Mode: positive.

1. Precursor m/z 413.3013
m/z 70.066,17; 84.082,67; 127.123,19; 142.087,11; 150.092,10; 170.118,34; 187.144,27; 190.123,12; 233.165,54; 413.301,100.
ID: Ion formula probably C22H41N2O5+. Energy setting: 27.5.
Peaks: 413.301 = precursor; 190.123 = C12H16NO+; 187.144 = C9H19N2O2+; 170.118 = C9H16NO2+; 150.092 = C9H12NO+; 142.087 = C7H12NO2+; 127.123 = C7H15N2+; 84.082 = C5H10N+; 70.066 = C4H8N+

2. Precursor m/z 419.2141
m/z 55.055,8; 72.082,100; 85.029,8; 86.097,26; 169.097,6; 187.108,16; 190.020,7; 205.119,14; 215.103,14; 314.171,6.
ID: Likely formula C17H30N4O8 ([M+H]+, ion C17H31N4O8+). Likely class: Polypeptides. Energy setting: 27.5.
Peaks: 215.103 = C9H15N2O4+; 205.119 = C8H17N2O4+; 187.108 = C8H15N2O3+; 169.097 = C8H13N2O2+; 86.097 = C5H12N+; 85.029 = C4H5O2+; 72.082 = C4H10N+; 55.055 = C4H7+

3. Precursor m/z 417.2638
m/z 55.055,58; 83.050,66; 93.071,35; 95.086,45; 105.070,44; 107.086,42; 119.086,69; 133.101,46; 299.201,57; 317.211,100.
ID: Composition C25H37O5+; not identified further. Likely class: Prenol lipids. Energy setting: 27.5.
Peaks: 317.211 = C20H29O3+; 299.201 = C20H27O2+; 133.101 = C10H13+; 119.086 = C9H11+; 107.086 = C8H11+; 105.070 = C8H9+; 95.086 = C7H11+; 93.071 = C7H9+; 83.050 = C5H7O+; 55.055 = C4H7+

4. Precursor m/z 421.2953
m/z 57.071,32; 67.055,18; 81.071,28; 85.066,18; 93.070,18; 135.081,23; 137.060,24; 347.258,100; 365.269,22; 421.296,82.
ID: Composition C25H41O5+; not identified further. Energy setting: 27.5.
Peaks: 421.296 = precursor; 365.269 = C22H37O4+ (loss of C3H4O); 347.258 = C22H35O3+ (loss of C3H6O2); 137.060 = C8H9O2+; 135.081 = C9H11O+; 93.070 = C7H9+; 85.066 = C5H9O+; 81.071 = C6H9+; 67.055 = C5H7+; 57.071 = C4H9+

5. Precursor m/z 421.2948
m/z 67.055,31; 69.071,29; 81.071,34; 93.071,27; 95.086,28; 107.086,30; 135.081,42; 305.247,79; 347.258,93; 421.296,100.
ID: Composition C25H41O5+; not identified further. Energy setting: 27.5.
Peaks: 421.296 = precursor; 347.258 = C22H35O3+ (loss of C3H6O2); 135.081 = C9H11O+; 107.086 = C8H11+; 95.086 = C7H11+; 93.071 = C7H9+; 81.071 = C6H9+; 69.071 = C5H9+; 67.055 = C5H7+

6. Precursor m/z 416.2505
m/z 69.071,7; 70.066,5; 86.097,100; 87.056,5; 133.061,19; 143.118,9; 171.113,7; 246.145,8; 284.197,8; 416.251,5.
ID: Likely formula C18H33N5O6 ([M+H]+, ion C18H34N5O6+). Energy setting: 27.5.
Peaks: 416.251 = precursor; 246.145 = C10H20N3O4+; 171.113 = C8H15N2O2+; 143.118 = C7H15N2O+; 133.061 = C4H9N2O3+; 87.056 = C3H7N2O+; 86.097 = C5H12N+; 70.066 = C4H8N+; 69.071 = C5H9+

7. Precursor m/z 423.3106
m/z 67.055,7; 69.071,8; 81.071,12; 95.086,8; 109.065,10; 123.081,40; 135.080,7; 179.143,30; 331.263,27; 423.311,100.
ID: Composition C25H43O5+; not identified further. Energy setting: 27.5.
Peaks: 423.311 = precursor; 331.263 = C22H35O2+ (loss of C3H8O3); 179.143 = C12H19O+; 135.080 = C9H11O+; 123.081 = C8H11O+; 109.065 = C7H9O+; 95.086 = C7H11+; 81.071 = C6H9+; 69.071 = C5H9+; 67.055 = C5H7+

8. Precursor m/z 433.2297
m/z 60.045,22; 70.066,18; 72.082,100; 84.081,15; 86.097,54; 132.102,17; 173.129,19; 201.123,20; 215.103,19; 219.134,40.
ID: Likely formula C18H32N4O8 ([M+H]+, ion C18H33N4O8+). Likely class: Polypeptides. Energy setting: 27.5.
Peaks: 219.134 = C9H19N2O4+; 215.103 = C9H15N2O4+; 201.123 = C9H17N2O3+; 173.129 = C8H17N2O2+; 132.102 = C6H14NO2+; 86.097 = C5H12N+; 84.081 = C5H10N+; 72.082 = C4H10N+; 70.066 = C4H8N+; 60.045 = C2H6NO+
Chance of each structure for C18H32N4O8 [M+H]+: CC(C)CC(NC(=O)C(CO)NC(=O)C(CC(=O)O)NC(=O)C(N)C(C)C)C(=O)O (in silico) (0.08); CCC(C)C(NC(=O)C(CO)NC(=O)C(CC(=O)O)NC(=O)C(N)C(C)C)C(=O)O (in silico) (0.04); other (0.88)

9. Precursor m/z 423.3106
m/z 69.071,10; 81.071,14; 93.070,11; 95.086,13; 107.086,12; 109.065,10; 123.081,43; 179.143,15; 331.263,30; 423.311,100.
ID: Level 3: related to MG 18:3, with +C4H6O (+70.0419 Da). Likely C25H42O5, observed as [M+H]+. The formula is firmer than the structure. Energy setting: 27.5.
Peaks: 423.311 = precursor; 331.263 = C22H35O2+ (loss of C3H8O3); 179.143 = C12H19O+; 107.086 = C8H11+; 95.086 = C7H11+; 93.070 = C7H9+; 81.071 = C6H9+; 69.071 = C5H9+

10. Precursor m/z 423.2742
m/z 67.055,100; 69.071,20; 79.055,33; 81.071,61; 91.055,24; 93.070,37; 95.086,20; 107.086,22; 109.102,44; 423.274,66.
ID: Composition C24H39O6+; not identified further. Energy setting: 27.5.
Peaks: 423.274 = precursor; 109.102 = C8H13+; 107.086 = C8H11+; 95.086 = C7H11+; 93.070 = C7H9+; 91.055 = C7H7+; 81.071 = C6H9+; 79.055 = C6H7+; 69.071 = C5H9+; 67.055 = C5H7+

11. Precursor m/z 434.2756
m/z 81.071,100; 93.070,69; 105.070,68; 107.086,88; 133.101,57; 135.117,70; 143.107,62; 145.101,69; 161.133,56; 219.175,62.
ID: Composition C21H40NO8+; not identified further. Energy setting: 27.5.
Peaks: 219.175 = C15H23O+; 161.133 = C12H17+; 145.101 = C11H13+; 143.107 = C8H15O2+; 135.117 = C10H15+; 133.101 = C10H13+; 107.086 = C8H11+; 105.070 = C8H9+; 93.070 = C7H9+; 81.071 = C6H9+

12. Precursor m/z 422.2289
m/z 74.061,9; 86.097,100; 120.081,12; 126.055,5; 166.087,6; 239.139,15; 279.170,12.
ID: Level 3: related to the [M+H]+ ion of 2-[(2R)-2-[(2R)-2-formamido-4-(methylsulfanyl)butanamido]-4-methylpentanamido]-3-phenylpropanoic acid, CSCCC(NC=O)C(=O)NC(CC(C)C)C(=O)NC(Cc1ccccc1)C(=O)O, with +O -S (-15.9772 Da). So [M+H]+ of C21H31N3O6. The link is tentative. Energy setting: 27.5.
Peaks: 279.170 = C15H23N2O3+; 239.139 = C12H19N2O3+; 166.087 = C9H12NO2+; 120.081 = C8H10N+; 86.097 = C5H12N+

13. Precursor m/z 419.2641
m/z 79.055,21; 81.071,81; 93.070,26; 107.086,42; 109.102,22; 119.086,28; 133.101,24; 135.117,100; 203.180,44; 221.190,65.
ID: Likely formula C21H38O8 ([M+H]+, ion C21H39O8+). Energy setting: 27.5.
Peaks: 221.190 = C15H25O+; 203.180 = C15H23+; 135.117 = C10H15+; 133.101 = C10H13+; 119.086 = C9H11+; 109.102 = C8H13+; 107.086 = C8H11+; 93.070 = C7H9+; 81.071 = C6H9+; 79.055 = C6H7+

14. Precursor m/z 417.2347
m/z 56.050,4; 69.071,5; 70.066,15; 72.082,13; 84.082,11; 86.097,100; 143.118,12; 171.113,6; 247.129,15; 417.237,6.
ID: Likely formula C18H32N4O7 ([M+H]+, ion C18H33N4O7+). Energy setting: 27.5.
Peaks: 417.237 = precursor; 247.129 = C10H19N2O5+; 171.113 = C8H15N2O2+; 143.118 = C7H15N2O+; 86.097 = C5H12N+; 84.082 = C5H10N+; 72.082 = C4H10N+; 70.066 = C4H8N+; 69.071 = C5H9+; 56.050 = C3H6N+

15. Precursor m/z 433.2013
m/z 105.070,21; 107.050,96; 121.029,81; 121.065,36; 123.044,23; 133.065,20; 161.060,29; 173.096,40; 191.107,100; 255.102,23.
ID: Ion formula probably C27H29O5+. Energy setting: 27.5.
Peaks: 255.102 = C16H15O3+; 191.107 = C12H15O2+; 173.096 = C12H13O+; 161.060 = C10H9O2+; 133.065 = C9H9O+; 123.044 = C7H7O2+; 121.065 = C8H9O+; 121.029 = C7H5O2+; 107.050 = C7H7O+; 105.070 = C8H9+

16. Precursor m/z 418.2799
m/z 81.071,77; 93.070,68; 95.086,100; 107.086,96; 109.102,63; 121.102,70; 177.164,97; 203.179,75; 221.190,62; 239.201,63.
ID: Likely formula C21H36O7 ([M+NH4]+, ion C21H40NO7+). Likely class: Prenol lipids. Energy setting: 27.5.
Peaks: 239.201 = C15H27O2+; 221.190 = C15H25O+; 203.179 = C15H23+; 177.164 = C13H21+; 121.102 = C9H13+; 109.102 = C8H13+; 107.086 = C8H11+; 95.086 = C7H11+; 93.070 = C7H9+; 81.071 = C6H9+

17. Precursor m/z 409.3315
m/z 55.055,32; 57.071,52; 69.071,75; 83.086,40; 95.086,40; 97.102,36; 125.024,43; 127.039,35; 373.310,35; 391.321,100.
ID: Composition C25H45O4+; not identified further. Energy setting: 27.5.
Peaks: 391.321 = C25H43O3+ (loss of H2O); 373.310 = C25H41O2+ (loss of 2 H2O); 127.039 = C6H7O3+; 125.024 = C6H5O3+; 97.102 = C7H13+; 95.086 = C7H11+; 83.086 = C6H11+; 69.071 = C5H9+; 57.071 = C4H9+; 55.055 = C4H7+
Chance of each structure for C25H44O4 [M+H]+: CCC(C)CC(C)CC(C)CC(C)C=C(C)C=C(C)CC(C)C(C(=O)O)C(=O)O (0.05); 3-prop-2-enoxycarbonylhenicos-5-enoic acid, C=CCOC(=O)C(CC=CCCCCCCCCCCCCCCC)CC(=O)O (0.05); other (0.90)

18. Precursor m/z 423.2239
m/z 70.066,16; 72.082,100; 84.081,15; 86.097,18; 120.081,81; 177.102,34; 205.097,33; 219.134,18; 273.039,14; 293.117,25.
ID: Likely formula C20H30N4O6 ([M+H]+, ion C20H31N4O6+). Likely class: Polypeptides. Energy setting: 27.5.
Peaks: 293.117 = C17H15N3O2+•; 219.134 = C9H19N2O4+; 205.097 = C11H13N2O2+; 177.102 = C10H13N2O+; 120.081 = C8H10N+; 86.097 = C5H12N+; 84.081 = C5H10N+; 72.082 = C4H10N+; 70.066 = C4H8N+
Chance of each structure for C20H30N4O6 [M+H]+: CC(C)C(NC(=O)C(Cc1ccccc1)NC(=O)CN)C(=O)NC(C(=O)O)C(C)O (in silico) (0.13); other (0.87)

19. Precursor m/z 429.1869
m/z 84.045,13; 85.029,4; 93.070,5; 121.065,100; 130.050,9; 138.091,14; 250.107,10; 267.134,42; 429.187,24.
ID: Composition C19H29N2O9+; not identified further. Energy setting: 27.5.
Peaks: 429.187 = precursor; 267.134 = C13H19N2O4+; 250.107 = C13H16NO4+; 138.091 = C8H12NO+; 130.050 = C5H8NO3+; 121.065 = C8H9O+; 93.070 = C7H9+; 85.029 = C4H5O2+; 84.045 = C4H6NO+

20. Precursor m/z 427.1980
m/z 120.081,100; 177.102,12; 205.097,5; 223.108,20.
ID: Likely formula C22H26N4O5 ([M+H]+, ion C22H27N4O5+). Energy setting: 27.5.
Peaks: 223.108 = C11H15N2O3+; 205.097 = C11H13N2O2+; 177.102 = C10H13N2O+; 120.081 = C8H10N+
Chance of each structure for C22H26N4O5 [M+H]+: PheGlyGlyPhe, NC(Cc1ccccc1)C(=O)NCC(=O)NCC(=O)NC(Cc1ccccc1)C(=O)O (0.12); NCC(=O)NC(Cc1ccccc1)C(=O)NCC(=O)NC(Cc1ccccc1)C(=O)O (in silico) (0.09); NC(Cc1ccccc1)C(=O)NCC(=O)NC(Cc1ccccc1)C(=O)NCC(=O)O (0.03); NCC(=O)NC(Cc1ccccc1)C(=O)OC(=O)C(Cc1ccccc1)NC(=O)CN (in silico) (0.03); other (0.73)

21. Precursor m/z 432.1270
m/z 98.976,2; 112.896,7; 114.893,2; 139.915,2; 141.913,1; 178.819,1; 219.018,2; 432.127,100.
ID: Unknown. Energy setting: 27.5.

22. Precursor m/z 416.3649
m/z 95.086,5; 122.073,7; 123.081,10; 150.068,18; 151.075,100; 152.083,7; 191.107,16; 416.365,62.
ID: No annotation. Energy setting: 27.5.

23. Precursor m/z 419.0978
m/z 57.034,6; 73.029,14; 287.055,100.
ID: Kaempferol-3-O-arabinoside, C20H18O10, [M+H]+, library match (level 2). SMILES O=c1c(OC2OCC(O)C(O)C2O)c(-c2ccc(O)cc2)oc2cc(O)cc(O)c12 Isomers are not excluded. (Phenylpropanoids and polyketides > Flavonoids). Energy setting: 27.5.
Peaks: 287.055 = C15H11O6+; 73.029 = C3H5O2+

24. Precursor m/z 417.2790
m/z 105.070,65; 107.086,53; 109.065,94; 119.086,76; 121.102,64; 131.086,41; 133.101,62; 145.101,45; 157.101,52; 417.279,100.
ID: Ion formula probably C29H37O2+. Energy setting: 27.5.
Peaks: 417.279 = precursor; 157.101 = C12H13+; 145.101 = C11H13+; 133.101 = C10H13+; 131.086 = C10H11+; 121.102 = C9H13+; 119.086 = C9H11+; 109.065 = C7H9O+; 107.086 = C8H11+; 105.070 = C8H9+

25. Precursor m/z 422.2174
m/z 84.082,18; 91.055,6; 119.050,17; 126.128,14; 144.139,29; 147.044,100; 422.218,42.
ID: Composition C22H32NO7+; not identified further. Likely class: Organooxygen compounds. Energy setting: 27.5.
Peaks: 422.218 = precursor; 147.044 = C9H7O2+; 144.139 = C8H18NO+; 126.128 = C8H16N+; 119.050 = C8H7O+; 91.055 = C7H7+; 84.082 = C5H10N+

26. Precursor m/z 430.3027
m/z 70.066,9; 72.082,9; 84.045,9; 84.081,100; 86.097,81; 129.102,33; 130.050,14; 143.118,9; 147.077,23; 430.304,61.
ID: Likely formula C20H39N5O5 ([M+H]+, ion C20H40N5O5+). Energy setting: 27.5.
Peaks: 430.304 = precursor; 147.077 = C5H11N2O3+; 143.118 = C7H15N2O+; 130.050 = C5H8NO3+; 129.102 = C6H13N2O+; 86.097 = C5H12N+; 84.081 = C5H10N+; 84.045 = C4H6NO+; 72.082 = C4H10N+; 70.066 = C4H8N+

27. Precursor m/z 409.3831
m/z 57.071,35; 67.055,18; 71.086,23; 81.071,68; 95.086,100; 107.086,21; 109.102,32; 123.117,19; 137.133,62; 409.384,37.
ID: Composition C30H49+; not identified further. Energy setting: 27.5.
Peaks: 409.384 = precursor; 137.133 = C10H17+; 123.117 = C9H15+; 109.102 = C8H13+; 107.086 = C8H11+; 95.086 = C7H11+; 81.071 = C6H9+; 71.086 = C5H11+; 67.055 = C5H7+; 57.071 = C4H9+

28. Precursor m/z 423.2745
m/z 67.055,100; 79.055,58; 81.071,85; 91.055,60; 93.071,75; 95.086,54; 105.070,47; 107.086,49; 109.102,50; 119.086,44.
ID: Composition C24H39O6+; not identified further. Energy setting: 27.5.
Peaks: 119.086 = C9H11+; 109.102 = C8H13+; 107.086 = C8H11+; 105.070 = C8H9+; 95.086 = C7H11+; 93.071 = C7H9+; 91.055 = C7H7+; 81.071 = C6H9+; 79.055 = C6H7+; 67.055 = C5H7+

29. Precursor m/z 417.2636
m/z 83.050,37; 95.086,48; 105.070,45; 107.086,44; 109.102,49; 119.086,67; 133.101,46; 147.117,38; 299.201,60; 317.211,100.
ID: Composition C25H37O5+; not identified further. Likely class: Prenol lipids. Energy setting: 27.5.
Peaks: 317.211 = C20H29O3+; 299.201 = C20H27O2+; 147.117 = C11H15+; 133.101 = C10H13+; 119.086 = C9H11+; 109.102 = C8H13+; 107.086 = C8H11+; 105.070 = C8H9+; 95.086 = C7H11+; 83.050 = C5H7O+

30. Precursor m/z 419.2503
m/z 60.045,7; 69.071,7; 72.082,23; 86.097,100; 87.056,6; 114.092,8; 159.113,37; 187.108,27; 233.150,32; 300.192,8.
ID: Likely formula C18H34N4O7 ([M+H]+, ion C18H35N4O7+). Energy setting: 27.5.
Peaks: 300.192 = C14H26N3O4+; 233.150 = C10H21N2O4+; 187.108 = C8H15N2O3+; 159.113 = C7H15N2O2+; 114.092 = C6H12NO+; 87.056 = C3H7N2O+; 86.097 = C5H12N+; 72.082 = C4H10N+; 69.071 = C5H9+; 60.045 = C2H6NO+

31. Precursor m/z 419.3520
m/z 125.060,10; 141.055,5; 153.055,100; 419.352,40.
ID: Likely formula C27H46O3 ([M+H]+, ion C27H47O3+). Energy setting: 27.5.
Peaks: 419.352 = precursor; 153.055 = C8H9O3+; 141.055 = C7H9O3+; 125.060 = C7H9O2+
Chance of each structure for C27H46O3 [M+H]+: CCCCCCCCCCCCCCCCCCCCC1=CC(=O)C=C(OC)C1=O (in silico) (0.08); COc1c(O)cc(O)cc1CCC(C)CCCC(C)CCCC(C)CCC=C(C)C (0.04); other (0.88)

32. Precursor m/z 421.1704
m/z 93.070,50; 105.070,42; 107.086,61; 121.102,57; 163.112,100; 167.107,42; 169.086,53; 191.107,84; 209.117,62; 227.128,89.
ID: Likely formula C18H28O11 ([M+H]+, ion C18H29O11+). Energy setting: 27.5.
Peaks: 227.128 = C12H19O4+; 209.117 = C12H17O3+; 191.107 = C12H15O2+; 169.086 = C9H13O3+; 167.107 = C10H15O2+; 163.112 = C11H15O+; 121.102 = C9H13+; 107.086 = C8H11+; 105.070 = C8H9+; 93.070 = C7H9+

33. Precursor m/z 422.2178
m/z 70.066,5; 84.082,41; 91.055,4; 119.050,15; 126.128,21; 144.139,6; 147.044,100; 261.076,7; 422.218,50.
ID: Composition C22H32NO7+; not identified further. Energy setting: 27.5.
Peaks: 422.218 = precursor; 261.076 = C14H13O5+; 147.044 = C9H7O2+; 144.139 = C8H18NO+; 126.128 = C8H16N+; 119.050 = C8H7O+; 91.055 = C7H7+; 84.082 = C5H10N+; 70.066 = C4H8N+

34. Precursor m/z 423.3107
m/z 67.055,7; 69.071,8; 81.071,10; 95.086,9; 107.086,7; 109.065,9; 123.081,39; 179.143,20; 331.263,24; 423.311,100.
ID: Likely formula C25H42O5 ([M+H]+, ion C25H43O5+). Energy setting: 27.5.
Peaks: 423.311 = precursor; 331.263 = C22H35O2+ (loss of C3H8O3); 179.143 = C12H19O+; 123.081 = C8H11O+; 109.065 = C7H9O+; 107.086 = C8H11+; 95.086 = C7H11+; 81.071 = C6H9+; 69.071 = C5H9+; 67.055 = C5H7+
Chance of each structure for C25H42O5 [M+H]+: CCCCCc1oc(C=CCCCCCCCCC(=O)OCC(O)CO)c(C)c1C (in silico) (0.16); other (0.84)

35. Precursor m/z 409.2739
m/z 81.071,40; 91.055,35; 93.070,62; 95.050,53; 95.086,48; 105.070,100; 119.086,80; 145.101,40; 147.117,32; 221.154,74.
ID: Unassigned. Energy setting: 27.5.

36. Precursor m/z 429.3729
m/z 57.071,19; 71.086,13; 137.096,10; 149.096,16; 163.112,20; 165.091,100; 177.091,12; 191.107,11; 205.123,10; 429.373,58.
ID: Composition C29H49O2+; not identified further. Likely class: Prenol lipids. Energy setting: 27.5.
Peaks: 429.373 = precursor; 205.123 = C13H17O2+; 191.107 = C12H15O2+; 177.091 = C11H13O2+; 165.091 = C10H13O2+; 163.112 = C11H15O+; 149.096 = C10H13O+; 137.096 = C9H13O+; 71.086 = C5H11+; 57.071 = C4H9+

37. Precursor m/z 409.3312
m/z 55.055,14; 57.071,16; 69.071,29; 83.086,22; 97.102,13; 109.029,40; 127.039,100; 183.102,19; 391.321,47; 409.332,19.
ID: Composition C25H45O4+; not identified further. Energy setting: 27.5.
Peaks: 409.332 = precursor; 183.102 = C10H15O3+; 127.039 = C6H7O3+; 109.029 = C6H5O2+; 97.102 = C7H13+; 83.086 = C6H11+; 69.071 = C5H9+; 57.071 = C4H9+; 55.055 = C4H7+

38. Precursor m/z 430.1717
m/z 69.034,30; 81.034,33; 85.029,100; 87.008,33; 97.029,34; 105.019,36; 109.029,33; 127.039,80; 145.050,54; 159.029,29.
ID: Likely formula C19H24O10 ([M+NH4]+, ion C19H28NO10+). Energy setting: 27.5.
Peaks: 159.029 = C6H7O5+; 145.050 = C6H9O4+; 127.039 = C6H7O3+; 109.029 = C6H5O2+; 105.019 = C3H5O4+; 97.029 = C5H5O2+; 87.008 = C3H3O3+; 85.029 = C4H5O2+; 81.034 = C5H5O+; 69.034 = C4H5O+
Chance of each structure for C19H24O10 [M+NH4]+: C=CCc1ccc(OC2OC(COC(=O)CC(=O)O)C(O)C(O)C2O)c(OC)c1 (0.26); other (0.74)

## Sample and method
Organism listed for the study: Sedum alfredii
Acquired on: Q Exactive
Project: Reference metabolome of Sedum alfredii, several tissues, redundant spectra removed
